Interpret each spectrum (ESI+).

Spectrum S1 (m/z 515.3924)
515.3925  100 "C27H56NaO7+ (precursor)", 89.0596  41, 133.0860  14, 90.0631  13, 319.1382  13, 134.0892  9, 330.2103  7, 329.2079  6, 87.0442  4 "C4H7O2+", 157.0863  3 "C8H13O3+"
Annotation: Ion C27H56NaO7+, likely [M+Na]+ of C27H56O7; structure open. Class: Organooxygen compounds. Another ion of the same compound would help confirm this. RT 690 s.

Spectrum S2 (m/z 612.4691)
89.0596  100 "C4H9O2+", 133.0860  40 "C6H13O3+", 371.2290  27 "C16H35O9+", 87.0440  12 "C4H7O2+", 287.2596  10 "C20H33N+•", 85.1010  10 "C6H13+", 177.1121  9 "C8H17O4+", 131.1068  8 "C7H15O2+", 229.2171  6 "C14H29O2+", 283.1763  3
Annotation: Ion C31H66NO10+, likely [M+NH4]+ of C31H62O10; structure open. RT 694 s.

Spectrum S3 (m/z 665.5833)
115.0867  100 "C5H11N2O+", 116.0901  25, 352.3038  21, 370.3155  14, 353.3040  13 "C22H41O3+", 351.3015  11 "C21H39N2O2+", 116.0707  11 "C5H10NO2+", 371.3180  10, 369.3128  6, 117.0914  5
Annotation: Ion C40H77N2O5+, likely [M+H]+ of C40H76N2O5; structure open. Class: Carboxylic acids and derivatives. RT 703 s.
Candidates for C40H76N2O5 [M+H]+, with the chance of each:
  CCCCCCCCCCCCCC(CC(=O)NC(CCCN)C(=O)O)OC(=O)CCCCCCCCCC1CC1CCCCCC 0.10
  CCCCCCCCCC=CCCCCCCCC(=O)OC(CCCCCCCC)CCCCCCC(=O)NC(CCCN)C(=O)O 0.08
  none of these 0.82

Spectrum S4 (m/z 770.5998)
89.0596  100 "C4H9O2+", 133.0860  99 "C6H13O3+", 97.1011  22 "C7H13+", 177.1126  20 "C8H17O4+", 95.0852  15 "C7H11+", 753.5740  11 "C40H81O12+", 117.0910  11 "C6H13O2+", 109.1013  11 "C8H13+", 87.0440  10 "C4H7O2+", 111.1172  9 "C8H15+"
Annotation: Ion C40H84NO12+, likely [M+NH4]+ of C40H80O12; structure open. Class: Organooxygen compounds. RT 725 s.
Candidates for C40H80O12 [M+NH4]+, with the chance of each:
  CCCCCCCCC=CCCCCCCCCOCCOCCOCCOCCOCCOCCOCCOCCOCCOCCOCCO (in silico) 0.20
  none of these 0.80

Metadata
Organism: Burkholderia
Instrument: Orbitrap ID-X
Preparation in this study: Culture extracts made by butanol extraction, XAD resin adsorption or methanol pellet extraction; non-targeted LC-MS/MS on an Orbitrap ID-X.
Medium: M20
Method: Orbitrap ID-X LC-MS/MS
Extract: methanol pellet extraction
Title: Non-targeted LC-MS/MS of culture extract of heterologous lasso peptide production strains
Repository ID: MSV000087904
